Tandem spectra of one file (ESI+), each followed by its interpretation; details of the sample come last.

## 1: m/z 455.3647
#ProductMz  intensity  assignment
203.1779  100.00  C15H23+
147.1165  59.57  C11H15+
177.1275  53.56  C12H17O+
133.1021  36.67
95.0844  35.69  C7H11+
161.1299  35.52
109.0999  35.35  C8H13+
119.0847  34.99  C9H11+
393.3659  29.05
105.0682  28.42
135.1152  26.66  C10H15+
123.1189  23.65
107.0498  22.55  C7H7O+
93.0707  22.44  C7H9+
107.0848  22.33  C8H11+
397.3116  21.62  C27H41O2+ loss of C2H6N2
195.1370  19.92  C12H19O2+
204.1820  16.64
Interpretation: Composition C29H47N2O2+; not identified further. Another ion of the same compound would help confirm this. Observed at 15.7 min.

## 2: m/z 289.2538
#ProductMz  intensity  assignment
271.2407  100.00  C20H31+ loss of H2O
289.2524  74.51  C20H33O+ precursor
135.1168  30.83  C10H15+
121.0999  30.76  C9H13+
149.1316  29.64
161.1318  24.63  C12H17+
177.1625  23.21  C13H21+
109.1005  20.85  C8H13+
201.1645  19.79  C15H21+ loss of C5H12O
123.1167  18.48  C9H15+
95.0855  17.94  C7H11+
175.1491  17.25
133.1000  17.02  C10H13+
272.2442  16.94
147.1168  16.69  C11H15+
107.0851  16.25  C8H11+
137.1327  15.32  C10H17+
189.1639  15.09  C14H21+
Interpretation: Composition C20H33O+; not identified further. Observed at 15.8 min.

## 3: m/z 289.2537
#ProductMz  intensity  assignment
271.2414  100.00  C20H31+ loss of H2O
289.2519  62.06  C20H33O+ precursor
121.1008  29.61  C9H13+
135.1159  29.61  C10H15+
149.1322  27.03
109.1010  20.25  C8H13+
177.1637  19.25  C13H21+
161.1315  18.95  C12H17+
201.1630  18.86  C15H21+ loss of C5H12O
272.2457  18.55
123.1164  16.81  C9H15+
187.1480  15.42  C14H19+
147.1165  14.75  C11H15+
107.0850  14.47  C8H11+
175.1478  14.21  C13H19+
215.1774  13.79  C16H23+ loss of C4H10O
95.0851  13.12  C7H11+
163.1480  12.82  C12H19+
Interpretation: Composition C20H33O+; not identified further. Observed at 15.8 min.

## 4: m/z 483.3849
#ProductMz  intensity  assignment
271.2417  100.00  C20H31+
289.2522  45.17  C20H33O+
149.1322  34.79
195.1376  33.42  C12H19O2+
483.3836  25.76  C32H51O3+ precursor
272.2447  20.79
177.1636  16.54  C13H21+
163.1473  15.95  C12H19+
175.1476  15.56  C13H19+
123.1164  15.36  C9H15+
109.1007  15.14  C8H13+
135.1171  13.84  C10H15+
121.1009  13.54  C9H13+
161.1321  12.95  C12H17+
147.1172  11.92  C11H15+
215.1787  11.42  C16H23+
95.0859  11.18  C7H11+
189.1630  10.71  C14H21+
Interpretation: Composition C32H51O3+; not identified further. Observed at 15.8 min.

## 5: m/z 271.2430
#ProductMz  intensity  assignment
271.2413  100.00  C20H31+ precursor
189.1635  11.36  C14H21+ loss of C6H10
201.1627  10.83  C15H21+ loss of C5H10
215.1775  9.56  C16H23+ loss of C4H8
177.1633  9.45  C13H21+ loss of C7H10
187.1488  9.22  C14H19+ loss of C6H12
175.1485  8.80  C13H19+ loss of C7H12
163.1470  7.86  C12H19+
123.1167  7.70  C9H15+
133.1010  7.64  C10H13+
161.1329  7.48  C12H17+
147.1154  7.28  C11H15+
109.1006  7.17  C8H13+
135.1156  6.90  C10H15+
121.1009  6.70  C9H13+
149.1333  6.48
95.0847  5.97  C7H11+
159.1159  5.80  C12H15+
Interpretation: Composition C20H31+; not identified further. Observed at 15.8 min.

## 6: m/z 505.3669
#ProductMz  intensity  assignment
505.3643  100.00  C32H50NaO3+ precursor
311.2339  26.51
312.2357  5.80
427.3929  5.30
409.3799  5.20
489.4124  3.93
461.3742  2.43  C31H50NaO+ loss of CO2
469.4031  1.88
217.1217  1.84  C14H17O2+
191.1802  1.62  C14H23+
410.3859  1.61
503.3450  1.41
219.2078  1.38
428.3999  1.30
490.4206  1.25
329.2440  1.21
88.0760  1.07
Interpretation: Composition C32H50NaO3+; not identified further. Another ion of the same compound would help confirm this. Observed at 15.8 min.

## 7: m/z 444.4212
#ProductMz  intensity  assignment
409.3830  100.00  C30H49+ loss of H2O + NH3
109.1007  83.15  C8H13+
203.1786  72.41  C15H23+
259.2391  57.76
95.0868  52.20
217.1951  50.59  C16H25+
137.1321  50.39  C10H17+
149.1310  41.87
163.1466  40.23  C12H19+
189.1631  37.11  C14H21+
123.1158  36.62  C9H15+
410.3831  36.16
149.0244  33.96
161.1321  29.98  C12H17+
257.2255  29.59  C19H29+
135.1160  29.10  C10H15+
121.1000  27.08  C9H13+
177.1636  26.20  C13H21+
Interpretation: Ion C30H54NO+, likely [M+NH4]+ of C30H50O; structure open. Observed at 15.8 min.
Candidates, with the chance of each: 0.18 2,3-Oxidosqualene, CC(C)=CCCC(C)=CCCC(C)=CCCC=C(C)CCC=C(C)CCC1OC1(C)C as [M+NH4]+; 0.04 C=CC(C)(O)CCC=C(C)CCC=C(C)CCC=C(C)CCC=C(C)CCC=C(C)C as [M+NH4]+; 0.03 12-hydroxysqualene, CC(C)=CCCC(C)=CCCC(C)=CCC(O)C=C(C)CCC=C(C)CCC=C(C)C as [M+NH4]+; 0.03 CC(C)=CCCC(C)(O)C1CCC2(C)C1CCC1C3(C)CCC(N)C(C)(C)C3CCC12C as [M+H]+; 0.72 other

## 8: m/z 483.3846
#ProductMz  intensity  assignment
271.2411  100.00  C20H31+
483.3813  76.07  C32H51O3+ precursor
289.2516  56.01  C20H33O+
431.4241  35.30
465.3717  31.93  C32H49O2+ loss of H2O
195.1379  26.93  C12H19O2+
272.2445  21.20
464.3789  20.85
149.1320  15.84
449.4315  13.65
177.1279  11.19  C12H17O+
175.1472  10.91  C13H19+
290.2539  10.86
465.4594  10.24
177.1631  9.97  C13H21+
163.1480  9.76  C12H19+
466.3821  9.76
201.1615  9.39
Interpretation: Composition C32H51O3+; not identified further. Observed at 15.8 min.

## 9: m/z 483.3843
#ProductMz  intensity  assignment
271.2413  100.00  C20H31+
289.2514  48.19  C20H33O+
149.1323  34.20
465.3719  33.33  C32H49O2+ loss of H2O
431.4237  32.35
483.3784  27.27  C32H51O3+ precursor
135.1168  24.61  C10H15+
272.2431  21.91
121.1014  21.52  C9H13+
207.0996  21.51  C12H15O3+
111.1154  20.46  C8H15+
109.1006  19.58  C8H13+
161.1317  19.13  C12H17+
195.1375  19.13  C12H19O2+
163.1467  18.92  C12H19+
177.1628  17.97  C13H21+
95.0858  17.54  C7H11+
97.1005  16.00  C7H13+
Interpretation: Composition C32H51O3+; not identified further. Observed at 15.9 min.

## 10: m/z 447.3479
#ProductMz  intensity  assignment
149.0228  100.00  C8H5O3+
195.0648  89.65  C10H11O4+
177.0539  88.48  C10H9O3+
85.1012  63.92  C6H13+
141.1630  41.99  C10H21+
447.3452  41.41  C28H47O4+ precursor
99.1164  21.92  C7H15+
289.1773  21.03  C18H25O3+
307.1902  18.52  C18H27O4+
178.0578  17.02
71.0867  11.74
97.1005  11.62  C7H13+
150.0270  11.62
111.1181  10.06
196.0701  10.03
167.0312  8.65
142.1668  7.22
109.1000  7.13  C8H13+
Interpretation: Ion C28H47O4+, likely [M+H]+ of C28H46O4; structure open. Likely class: Benzene and substituted derivatives. Observed at 15.9 min.
Candidates for C28H46O4 [M+H]+, with the chance of each: 0.09 CC(CCC(=O)OCC=CCO)C1CCC2C3CCC4CC(O)CCC4(C)C3CCC12C; 0.04 CC(CC(=O)OCC(C)(C)C)C1CCC2C3C(O)CC4CC(=O)CCC4(C)C3CCC12C; 0.04 Didecyl phthalate, CCCCCCCCCCOC(=O)c1ccccc1C(=O)OCCCCCCCCCC; 0.83 other

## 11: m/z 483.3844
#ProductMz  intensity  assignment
271.2408  100.00  C20H31+
289.2513  54.30  C20H33O+
483.3806  38.87  C32H51O3+ precursor
207.1019  37.55  C12H15O3+
431.4225  36.04
465.3709  34.96  C32H49O2+ loss of H2O
149.1310  31.13
272.2436  25.22
147.1156  22.49  C11H15+
175.1477  18.54  C13H19+
163.1460  17.76
123.1161  17.19  C9H15+
97.1003  16.76  C7H13+
135.1147  15.72
161.1343  14.83
203.1783  14.76  C15H23+
177.1631  14.15  C13H21+
189.1654  13.15
Interpretation: Composition C32H51O3+; not identified further. Observed at 15.9 min.

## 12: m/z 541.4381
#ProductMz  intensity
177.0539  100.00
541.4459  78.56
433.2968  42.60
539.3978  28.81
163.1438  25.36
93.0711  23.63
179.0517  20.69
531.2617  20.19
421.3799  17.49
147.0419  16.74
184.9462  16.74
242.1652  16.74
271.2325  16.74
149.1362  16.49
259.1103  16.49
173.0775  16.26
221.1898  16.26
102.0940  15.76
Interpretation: Unassigned. Observed at 15.9 min.

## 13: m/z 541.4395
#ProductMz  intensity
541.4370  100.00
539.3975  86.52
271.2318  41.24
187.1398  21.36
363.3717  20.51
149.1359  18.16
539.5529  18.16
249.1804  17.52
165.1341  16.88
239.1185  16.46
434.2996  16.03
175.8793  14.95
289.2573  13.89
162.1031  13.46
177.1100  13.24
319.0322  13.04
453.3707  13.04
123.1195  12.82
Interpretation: Unassigned. Observed at 16.0 min.

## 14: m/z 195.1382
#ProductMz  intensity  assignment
149.1332  100.00
93.0706  68.31  C7H9+
109.1016  54.79  C8H13+ loss of C4H6O2
177.1264  41.19  C12H17O+ loss of H2O
81.0693  40.33  C6H9+
159.1141  38.82
107.0837  37.70
195.1407  35.57
95.0848  32.59  C7H11+
107.0508  28.83
83.0497  23.47  C5H7O+
131.0819  19.85
121.0632  18.60
177.1619  18.23
79.0559  17.98
135.1156  17.85  C10H15+ loss of C2H4O2
83.0864  16.24  C6H11+
111.0445  16.24  C6H7O2+ loss of C6H12
Interpretation: Composition C12H19O2+; not identified further. Possibly formed in the source. Observed at 16.0 min.

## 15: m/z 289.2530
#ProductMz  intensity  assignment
271.2408  100.00  C20H31+ loss of H2O
289.2526  73.00  C20H33O+ precursor
109.1000  35.33  C8H13+
149.1328  35.18
135.1167  29.88  C10H15+
215.1774  26.78  C16H23+ loss of C4H10O
272.2505  25.05  C20H32+•
161.1316  24.68  C12H17+
121.1021  20.37
133.0988  20.15
95.0857  18.64  C7H11+
123.1153  16.98  C9H15+
163.1519  14.49
147.1234  14.42
119.0826  11.93
201.1629  11.62  C15H21+ loss of C5H12O
107.0825  10.41
88.0730  9.74
Interpretation: Composition C20H33O+; not identified further. Observed at 16.0 min.

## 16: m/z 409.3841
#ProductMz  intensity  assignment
409.3808  100.00  C30H49+ precursor
191.1784  32.93  C14H23+
217.1943  20.79  C16H25+
149.1323  20.13
109.1011  18.30  C8H13+
137.1319  17.90  C10H17+
163.1467  16.74  C12H19+
271.2408  14.86  C20H31+
203.1791  14.78  C15H23+
257.2245  14.03  C19H29+
205.1943  10.52  C15H25+
123.1164  9.80  C9H15+
135.1149  9.64
95.0850  9.63  C7H11+
219.2102  9.45  C16H27+
259.2424  9.19  C19H31+
189.1626  7.88  C14H21+
147.1153  7.37  C11H15+
Interpretation: Composition C30H49+; not identified further. Observed at 16.1 min.

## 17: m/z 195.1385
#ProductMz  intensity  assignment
149.1316  100.00
177.1267  56.20  C12H17O+ loss of H2O
107.0492  54.44  C7H7O+ loss of C5H12O
93.0699  48.85  C7H9+
109.0995  40.58
107.0842  39.04  C8H11+ loss of C4H8O2
81.0715  30.20
159.1165  29.98  C12H15+ loss of 2 H2O
195.1383  24.89  C12H19O2+ precursor
95.0845  20.85  C7H11+
79.0539  18.48  C6H7+
111.0429  18.25  C6H7O2+ loss of C6H12
135.0807  17.70  C9H11O+ loss of C3H8O
121.1001  16.66  C9H13+ loss of C3H6O2
121.0647  14.78  C8H9O+ loss of C4H10O
135.1163  14.78  C10H15+ loss of C2H4O2
97.0645  13.78  C6H9O+ loss of C6H10O
125.0591  12.96  C7H9O2+ loss of C5H10
Interpretation: Composition C12H19O2+; not identified further. Observed at 16.1 min.

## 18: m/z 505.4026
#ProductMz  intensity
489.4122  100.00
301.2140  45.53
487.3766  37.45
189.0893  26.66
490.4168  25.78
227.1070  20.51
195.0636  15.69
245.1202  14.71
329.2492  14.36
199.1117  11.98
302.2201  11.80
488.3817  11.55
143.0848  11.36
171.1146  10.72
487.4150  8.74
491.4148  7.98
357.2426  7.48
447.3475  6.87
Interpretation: No confident match or formula. Observed at 16.1 min.

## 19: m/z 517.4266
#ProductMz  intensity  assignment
147.0437  100.00  C9H7O2+
165.0540  80.86  C9H9O3+
148.0473  11.77
353.3750  10.40  C24H49O+
166.0573  8.20
97.1008  7.16  C7H13+
111.1151  5.79
125.1330  4.93  C9H17+
Interpretation: Composition C33H57O4+; not identified further. Observed at 16.2 min.

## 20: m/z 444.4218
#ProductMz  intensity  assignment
137.1321  100.00  C10H17+
81.0704  96.63  C6H9+
95.0854  93.99  C7H11+
149.1320  90.87
109.1009  88.28  C8H13+
123.1158  78.81  C9H15+
203.1269  78.27
121.1006  57.18  C9H13+
177.1625  56.20  C13H21+
217.1934  54.59  C16H25+
135.1155  51.12  C10H15+
205.1933  47.83  C15H25+
163.1463  46.26
161.1327  39.31  C12H17+
191.1791  36.87  C14H23+
427.3892  35.77  C30H51O+ loss of NH3
175.1473  31.93  C13H19+
185.1152  31.49
Interpretation: Composition C30H54NO+; not identified further. Likely class: Prenol lipids. Observed at 16.2 min.
Candidates, with the chance of each: 0.26 2,3-Oxidosqualene, CC(C)=CCCC(C)=CCCC(C)=CCCC=C(C)CCC=C(C)CCC1OC1(C)C as [M+NH4]+; 0.04 CC(C)=CCCC(C)(O)C1CCC2(C)C1CCC1C3(C)CCC(N)C(C)(C)C3CCC12C as [M+H]+; 0.70 other

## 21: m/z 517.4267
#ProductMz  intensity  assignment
147.0436  100.00  C9H7O2+
165.0539  72.71  C9H9O3+
148.0462  10.37
353.3766  10.11  C24H49O+
166.0572  8.56
97.1011  7.18  C7H13+
111.1167  5.77  C8H15+
Interpretation: Composition C33H57O4+; not identified further. Observed at 16.2 min.

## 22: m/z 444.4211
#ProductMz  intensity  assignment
137.1315  100.00  C10H17+
109.1004  91.26  C8H13+
149.1320  77.10
123.1159  70.26  C9H15+
95.0855  65.92  C7H11+
81.0707  65.53  C6H9+
203.1286  64.70
385.3464  56.79  C27H45O+ loss of C3H9N
135.1165  46.39  C10H15+
121.1002  45.12  C9H13+
177.1639  42.75  C13H21+
427.3826  42.19
163.1489  41.97
191.1792  41.63  C14H23+
217.1943  40.31  C16H25+
409.3787  31.71  C30H49+ loss of H2O + NH3
161.1312  31.54  C12H17+
203.1803  30.54  C15H23+
Interpretation: Composition C30H54NO+; not identified further. Likely class: Prenol lipids. Observed at 16.2 min.
Candidates, with the chance of each: 0.26 2,3-Oxidosqualene, CC(C)=CCCC(C)=CCCC(C)=CCCC=C(C)CCC=C(C)CCC1OC1(C)C as [M+NH4]+; 0.04 CC(C)=CCCC(C)(O)C1CCC2(C)C1CCC1C3(C)CCC(N)C(C)(C)C3CCC12C as [M+H]+; 0.70 other

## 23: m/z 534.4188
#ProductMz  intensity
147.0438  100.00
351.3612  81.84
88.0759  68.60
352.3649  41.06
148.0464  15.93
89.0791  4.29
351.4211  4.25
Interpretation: No annotation. Observed at 16.3 min.

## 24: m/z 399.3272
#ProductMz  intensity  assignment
399.3243  100.00  C27H43O2+ precursor
149.1323  65.04
205.1936  38.18  C15H25+
109.1011  30.83  C8H13+
135.1155  25.17  C10H15+
289.2156  21.13  C19H29O2+
123.1163  21.11  C9H15+
275.1980  21.06  C18H27O2+
381.3120  20.94  C27H41O+ loss of H2O
353.3189  18.08  C26H41+ loss of CH2O2
195.1383  17.63  C12H19O2+
95.0844  16.60  C7H11+
107.0851  15.59  C8H11+
249.1857  15.56  C16H25O2+
137.1317  13.85  C10H17+
121.1000  12.73  C9H13+
163.1451  12.40
219.1375  11.94  C14H19O2+
Interpretation: Composition C27H43O2+; not identified further. Observed at 16.3 min.

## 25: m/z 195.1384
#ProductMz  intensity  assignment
149.1326  100.00
177.1272  68.99  C12H17O+ loss of H2O
93.0701  59.13  C7H9+
109.1014  49.32  C8H13+ loss of C4H6O2
107.0493  45.19  C7H7O+ loss of C5H12O
107.0834  41.41
195.1370  38.35  C12H19O2+ precursor
159.1170  28.03  C12H15+ loss of 2 H2O
81.0711  25.51
79.0545  22.71  C6H7+
95.0852  19.97  C7H11+
135.0789  18.26  C9H11O+ loss of C3H8O
150.1355  16.81
121.0643  14.45  C8H9O+ loss of C4H10O
97.0642  11.92  C6H9O+ loss of C6H10O
125.0594  11.49  C7H9O2+ loss of C5H10
95.0484  10.73  C6H7O+
111.0426  9.33  C6H7O2+ loss of C6H12
Interpretation: Composition C12H19O2+; not identified further. Observed at 16.3 min.

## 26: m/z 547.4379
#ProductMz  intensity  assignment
147.0436  100.00  C9H7O2+
177.0537  78.66  C10H9O3+
165.0544  32.67  C9H9O3+
195.0642  22.90  C10H11O4+
471.3821  15.41  C31H51O3+ loss of C3H8O2
148.0472  9.50
178.0580  8.48
145.0289  4.08  C9H5O2+
111.1165  4.02  C8H15+
Interpretation: Ion C34H59O5+, likely [M+H]+ of C34H58O5; structure open. Observed at 16.4 min.
Candidates for C34H58O5 [M+H]+, with the chance of each: 0.24 COc1cc(C=CC(=O)OCCCCCCCCCCCCCCCCCCCCCCCCO)ccc1O; 0.76 other

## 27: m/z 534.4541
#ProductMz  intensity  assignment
147.0442  100.00  C9H7O2+
165.0548  43.77  C9H9O3+
353.3781  17.80  C24H49O+
148.0474  12.56
97.1011  7.14  C7H13+
111.1166  6.94  C8H15+
125.1321  5.89  C9H17+
354.3799  5.50
Interpretation: Ion C33H60NO4+, likely [M+NH4]+ of C33H56O4; structure open. Observed at 16.4 min.

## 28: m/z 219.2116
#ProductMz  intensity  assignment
219.2108  100.00  C16H27+ precursor
123.1167  49.27  C9H15+ loss of C7H12
109.1015  35.72  C8H13+
163.1486  32.89  C12H19+ loss of C4H8
149.1312  27.81
95.0854  20.98  C7H11+
135.1173  15.62  C10H15+ loss of C6H12
111.1150  9.03
121.1000  8.01  C9H13+ loss of C7H14
107.0872  7.35
97.1021  6.59  C7H13+
177.1629  5.58  C13H21+ loss of C3H6
150.1334  5.18
137.1312  5.03  C10H17+ loss of C6H10
110.1048  4.05
81.0706  3.50  C6H9+
164.1489  3.26
93.0690  2.25  C7H9+
Interpretation: Composition C16H27+; not identified further. Observed at 16.4 min.

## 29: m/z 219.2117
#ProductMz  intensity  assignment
219.2113  100.00  C16H27+ precursor
123.1172  52.78  C9H15+ loss of C7H12
149.1325  38.23
109.1008  35.52  C8H13+
163.1486  32.18  C12H19+ loss of C4H8
95.0861  14.04  C7H11+
135.1184  13.42
111.1170  12.07  C8H15+
107.0850  7.12  C8H11+
177.1659  6.41
121.1020  5.22  C9H13+ loss of C7H14
137.1312  5.18  C10H17+ loss of C6H10
97.1022  5.10
81.0699  4.71  C6H9+
124.1184  4.34
110.1034  4.02
150.1352  2.91
93.0704  2.78  C7H9+
Interpretation: Composition C16H27+; not identified further. Observed at 16.4 min.

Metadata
Sample origin: Euphorbia hirta
Mass spectrometer: Maxis II q-TOF
Preparation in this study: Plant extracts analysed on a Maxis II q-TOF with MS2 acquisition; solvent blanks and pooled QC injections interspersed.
Sample: material: stem
Study: Various plant parts
Tags: Euphorbia, LC-MS
